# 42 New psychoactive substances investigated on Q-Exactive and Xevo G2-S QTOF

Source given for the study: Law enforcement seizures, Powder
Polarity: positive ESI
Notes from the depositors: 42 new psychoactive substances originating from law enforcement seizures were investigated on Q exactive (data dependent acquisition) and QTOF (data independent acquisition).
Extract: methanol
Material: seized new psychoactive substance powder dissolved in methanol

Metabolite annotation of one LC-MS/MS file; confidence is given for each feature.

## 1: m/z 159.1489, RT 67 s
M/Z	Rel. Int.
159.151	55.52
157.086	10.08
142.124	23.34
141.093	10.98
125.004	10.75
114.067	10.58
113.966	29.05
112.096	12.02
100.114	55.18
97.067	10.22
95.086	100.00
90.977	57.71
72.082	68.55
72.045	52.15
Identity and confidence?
Ion C8H19N2O+, likely [M+H]+ of C8H18N2O; structure open. Confidence 0.98.
Fragment ions: 72.045 C3H6NO+ (C5H13N lost); 72.082 C4H10N+ (C4H9NO lost); 95.086 C7H11+ (CH8N2O lost); 100.114 C6H14N+ (C2H5NO lost); 142.124 C8H16NO+ (NH3 lost); 159.151 precursor

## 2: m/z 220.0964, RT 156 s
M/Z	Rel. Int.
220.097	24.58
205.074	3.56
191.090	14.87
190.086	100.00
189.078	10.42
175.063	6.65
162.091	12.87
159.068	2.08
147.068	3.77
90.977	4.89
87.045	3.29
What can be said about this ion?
Best ion formula, uncertain: C12H14NO3+. Confidence 0.80.
Fragment ions: 162.091 C10H12NO+ (C2H2O2 lost); 190.086 C11H12NO2+ (CH2O lost); 220.097 precursor

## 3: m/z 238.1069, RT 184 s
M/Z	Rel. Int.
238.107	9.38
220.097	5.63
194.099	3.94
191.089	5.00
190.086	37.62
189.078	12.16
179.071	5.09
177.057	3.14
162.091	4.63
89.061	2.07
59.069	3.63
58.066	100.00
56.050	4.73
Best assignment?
C12H16NO4+ fits the precursor and fragments; [M+H]+ of C12H15NO4. Structure not assigned.
Fragment ions: 56.050 C3H6N+ (C9H10O4 lost); 58.066 C3H8N+ (C9H8O4 lost); 162.091 C10H12NO+ (C2H4O3 lost); 179.071 C10H11O3+ (C2H5NO lost); 190.086 C11H12NO2+ (CH4O2 lost); 220.097 C12H14NO3+ (H2O lost); 238.107 precursor

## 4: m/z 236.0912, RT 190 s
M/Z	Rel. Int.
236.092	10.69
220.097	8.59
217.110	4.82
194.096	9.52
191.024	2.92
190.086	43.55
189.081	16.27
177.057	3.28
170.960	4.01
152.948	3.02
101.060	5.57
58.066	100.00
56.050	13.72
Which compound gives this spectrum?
Best ion formula, uncertain: C12H14NO4+. Confidence 0.80.
Fragment ions: 56.050 C3H6N+ (C9H8O4 lost); 58.066 C3H8N+ (C9H6O4 lost); 101.060 C5H9O2+ (C7H5NO2 lost); 190.086 C11H12NO2+ (CH2O2 lost); 236.092 precursor

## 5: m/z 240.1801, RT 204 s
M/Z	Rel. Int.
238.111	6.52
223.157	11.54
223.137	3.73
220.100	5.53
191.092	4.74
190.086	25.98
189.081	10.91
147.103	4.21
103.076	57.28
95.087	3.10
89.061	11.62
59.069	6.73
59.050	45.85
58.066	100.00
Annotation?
Composition C10H26NO5+; not identified further. Likely class: Organooxygen compounds. Confidence 0.97.
Fragment ions: 59.050 C3H7O+ (C7H19NO4 lost); 89.061 C4H9O2+ (C6H17NO3 lost); 103.076 C5H11O2+ (C5H15NO3 lost); 147.103 C7H15O3+ (C3H11NO2 lost)

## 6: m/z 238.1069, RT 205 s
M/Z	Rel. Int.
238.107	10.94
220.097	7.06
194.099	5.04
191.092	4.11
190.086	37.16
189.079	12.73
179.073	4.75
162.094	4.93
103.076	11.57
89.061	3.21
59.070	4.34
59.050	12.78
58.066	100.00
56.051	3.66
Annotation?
Level 4: C12H15NO4 | [M+H]+.
Fragment ions: 58.066 C3H8N+ (C9H8O4 lost); 59.050 C3H7O+ (C9H9NO3 lost); 103.076 C5H11O2+ (C7H5NO2 lost); 179.073 C10H11O3+ (C2H5NO lost); 190.086 C11H12NO2+ (CH4O2 lost); 220.097 C12H14NO3+ (H2O lost); 238.107 precursor

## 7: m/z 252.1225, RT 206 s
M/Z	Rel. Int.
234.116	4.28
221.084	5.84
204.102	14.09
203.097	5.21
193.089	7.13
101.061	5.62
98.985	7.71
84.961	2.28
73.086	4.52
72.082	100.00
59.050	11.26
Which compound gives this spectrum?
Best formula C13H17NO4 as [M+H]+; not identified further.
Fragment ions: 59.050 C3H7O+ (C10H11NO3 lost); 72.082 C4H10N+ (C9H8O4 lost); 101.061 C5H9O2+ (C8H9NO2 lost); 204.102 C12H14NO2+ (CH4O2 lost)

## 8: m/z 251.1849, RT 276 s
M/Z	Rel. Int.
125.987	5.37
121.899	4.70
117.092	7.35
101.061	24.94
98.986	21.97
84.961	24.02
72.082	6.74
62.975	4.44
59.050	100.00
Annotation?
Ion C12H27O5+, likely [M+H]+ of C12H26O5; structure open. Likely class: Organooxygen compounds. Confidence 0.98.
Ranked candidates for C12H26O5 [M+H]+: Tetrapropylene glycol, CC(O)COC(C)COC(C)COC(C)CO (0.22); CC(O)COC(C)COCC(C)OCC(C)O (0.04); none of these (0.74)
Fragment ions: 59.050 C3H7O+ (C9H20O4 lost); 101.061 C5H9O2+ (C7H18O3 lost); 117.092 C6H13O2+ (C6H14O3 lost)

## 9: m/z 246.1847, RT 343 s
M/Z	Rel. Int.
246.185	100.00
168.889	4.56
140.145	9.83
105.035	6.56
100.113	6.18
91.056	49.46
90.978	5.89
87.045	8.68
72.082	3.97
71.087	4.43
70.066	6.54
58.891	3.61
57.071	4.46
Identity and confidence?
Ion C16H24NO+, likely [M+H]+ of C16H23NO; structure open. Confidence 0.93.
Ranked candidates for C16H23NO [M+H]+: alpha-PHP, CCCCC(C(=O)c1ccccc1)N1CCCC1 (0.27); 4-methyl-1-phenyl-2-pyrrolidin-1-ylpentan-1-one, CC(C)CC(C(=O)c1ccccc1)N1CCCC1 (0.03); none of these (0.70)
Fragment ions: 57.071 C4H9+ (C12H15NO lost); 70.066 C4H8N+ (C12H16O lost); 71.087 C5H11+ (C11H13NO lost); 72.082 C4H10N+ (C12H14O lost); 91.056 C7H7+ (C9H17NO lost); 100.113 C6H14N+ (C10H10O lost); 105.035 C7H5O+ (C9H19N lost); 140.145 C9H18N+ (C7H6O lost); 246.185 precursor

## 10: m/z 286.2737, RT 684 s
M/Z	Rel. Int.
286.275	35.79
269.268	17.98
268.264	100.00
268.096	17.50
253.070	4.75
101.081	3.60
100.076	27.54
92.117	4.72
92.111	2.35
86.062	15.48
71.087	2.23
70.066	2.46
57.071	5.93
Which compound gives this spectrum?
Ion C17H36NO2+, likely [M+H]+ of C17H35NO2; structure open. Confidence 0.87.
Fragment ions: 57.071 C4H9+; 86.062 C4H8NO+; 100.076 C5H10NO+ (C12H26O lost); 268.264 C17H34NO+ (H2O lost); 286.275 precursor

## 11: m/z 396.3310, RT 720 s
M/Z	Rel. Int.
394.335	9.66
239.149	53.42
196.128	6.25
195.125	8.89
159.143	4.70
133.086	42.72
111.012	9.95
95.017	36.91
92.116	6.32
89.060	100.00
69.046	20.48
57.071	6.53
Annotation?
Ion C20H46NO6+, likely [M+NH4]+ of C20H42O6; structure open. Likely class: Organooxygen compounds. Confidence 0.97.
Ranked candidates for C20H42O6 [M+NH4]+: CCCCCCCCC(C)OCCOCCOCCOCCOCCO (0.13); 2-[2-[2-[2-(2-decoxyethoxy)ethoxy]ethoxy]ethoxy]ethanol, CCCCCCCCCCOCCOCCOCCOCCOCCO (0.07); CCCCCCCC(CC)OCCOCCOCCOCCOCCO (0.06); CCCCCCC(CCC)OCCOCCOCCOCCOCCO (0.04); none of these (0.70)
Fragment ions: 57.071 C4H9+; 89.060 C4H9O2+; 133.086 C6H13O3+; 239.149 C10H23O6+ (C10H23N lost)

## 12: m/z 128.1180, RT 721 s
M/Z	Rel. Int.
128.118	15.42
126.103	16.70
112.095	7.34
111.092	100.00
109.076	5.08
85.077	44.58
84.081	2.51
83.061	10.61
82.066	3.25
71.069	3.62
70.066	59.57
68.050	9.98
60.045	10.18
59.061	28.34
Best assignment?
Composition C6H14N3+; not identified further. Confidence 1.00.
Ranked candidates for C6H13N3 [M+H]+: 2-(2-methyl-4,5-dihydroimidazol-1-yl)ethanamine, CC1=NCCN1CCN (0.10); none of these (0.90)
Fragment ions: 59.061 C2H7N2+ (C4H7N lost); 68.050 C4H6N+ (C2H8N2 lost); 70.066 C4H8N+ (C2H6N2 lost); 83.061 C4H7N2+ (C2H7N lost); 85.077 C4H9N2+ (C2H5N lost); 111.092 C6H11N2+ (NH3 lost); 128.118 precursor

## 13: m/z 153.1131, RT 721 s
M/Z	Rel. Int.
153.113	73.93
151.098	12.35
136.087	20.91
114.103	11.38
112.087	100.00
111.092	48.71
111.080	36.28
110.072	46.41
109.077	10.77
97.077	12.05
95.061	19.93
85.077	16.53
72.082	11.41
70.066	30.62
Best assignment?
Composition C7H13N4+; not identified further. Confidence 1.00.
Fragment ions: 70.066 C4H8N+ (C3H5N3 lost); 72.082 C4H10N+ (C3H3N3 lost); 85.077 C4H9N2+ (C3H4N2 lost); 95.061 C5H7N2+ (C2H6N2 lost); 97.077 C5H9N2+ (C2H4N2 lost); 109.077 C6H9N2+ (CH4N2 lost); 110.072 C5H8N3+ (C2H5N lost); 111.092 C6H11N2+ (CH2N2 lost); 112.087 C5H10N3+ (C2H3N lost); 114.103 C5H12N3+ (C2HN lost); 136.087 C7H10N3+ (NH3 lost); 153.113 precursor

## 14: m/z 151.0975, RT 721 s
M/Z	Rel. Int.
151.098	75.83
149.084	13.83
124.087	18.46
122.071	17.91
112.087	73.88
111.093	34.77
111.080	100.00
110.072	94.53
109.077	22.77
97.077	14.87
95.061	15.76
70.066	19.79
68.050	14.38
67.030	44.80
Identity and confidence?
Composition C7H11N4+; not identified further. Confidence 0.99.
Fragment ions: 67.030 C3H3N2+ (C4H8N2 lost); 68.050 C4H6N+ (C3H5N3 lost); 70.066 C4H8N+ (C3H3N3 lost); 95.061 C5H7N2+ (C2H4N2 lost); 97.077 C5H9N2+ (C2H2N2 lost); 109.077 C6H9N2+ (CH2N2 lost); 110.072 C5H8N3+ (C2H3N lost); 111.093 C6H11N2+ (CN2 lost); 112.087 C5H10N3+ (C2HN lost); 122.071 C6H8N3+ (CH3N lost); 124.087 C6H10N3+ (HCN lost); 151.098 precursor

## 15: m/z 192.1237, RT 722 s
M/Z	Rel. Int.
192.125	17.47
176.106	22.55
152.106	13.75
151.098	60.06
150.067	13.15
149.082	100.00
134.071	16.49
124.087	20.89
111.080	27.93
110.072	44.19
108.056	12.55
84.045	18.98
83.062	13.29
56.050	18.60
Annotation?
Composition C9H14N5+; not identified further. Confidence 0.98.
Fragment ions: 56.050 C3H6N+ (C6H8N4 lost); 83.062 C4H7N2+ (C5H7N3 lost); 108.056 C5H6N3+ (C4H8N2 lost); 110.072 C5H8N3+ (C4H6N2 lost); 124.087 C6H10N3+ (C3H4N2 lost); 134.071 C7H8N3+ (C2H6N2 lost); 149.082 C7H9N4+ (C2H5N lost); 151.098 C7H11N4+ (C2H3N lost); 192.125 precursor

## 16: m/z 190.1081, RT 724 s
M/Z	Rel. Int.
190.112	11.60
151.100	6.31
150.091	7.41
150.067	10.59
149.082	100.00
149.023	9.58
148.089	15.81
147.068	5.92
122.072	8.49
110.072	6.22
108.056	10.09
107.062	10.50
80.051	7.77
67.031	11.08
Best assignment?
Composition C9H12N5+; not identified further. Confidence 0.99.
Fragment ions: 67.031 C3H3N2+ (C6H9N3 lost); 80.051 C5H6N+ (C4H6N4 lost); 107.062 C6H7N2+ (C3H5N3 lost); 108.056 C5H6N3+ (C4H6N2 lost); 110.072 C5H8N3+ (C4H4N2 lost); 122.072 C6H8N3+ (C3H4N2 lost); 147.068 C7H7N4+ (C2H5N lost); 148.089 C8H10N3+ (CH2N2 lost); 149.082 C7H9N4+ (C2H3N lost); 151.100 C7H11N4+ (C2HN lost)

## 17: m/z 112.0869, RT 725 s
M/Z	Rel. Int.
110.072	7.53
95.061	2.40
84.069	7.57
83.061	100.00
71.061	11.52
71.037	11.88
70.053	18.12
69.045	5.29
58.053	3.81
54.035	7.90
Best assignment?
Best ion formula, uncertain: C5H10N3+. May be an in-source fragment. Confidence 0.82. Possibly an in-source product of 13.
Fragment ions: 54.035 C3H4N+ (C2H6N2 lost); 69.045 C3H5N2+ (C2H5N lost); 71.061 C3H7N2+ (C2H3N lost); 83.061 C4H7N2+ (CH3N lost)

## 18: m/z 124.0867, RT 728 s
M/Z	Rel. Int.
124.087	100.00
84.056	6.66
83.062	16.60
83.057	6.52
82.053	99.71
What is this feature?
Composition C6H10N3+; not identified further. Confidence 0.99.
Fragment ions: 83.062 C4H7N2+ (C2H3N lost); 124.087 precursor
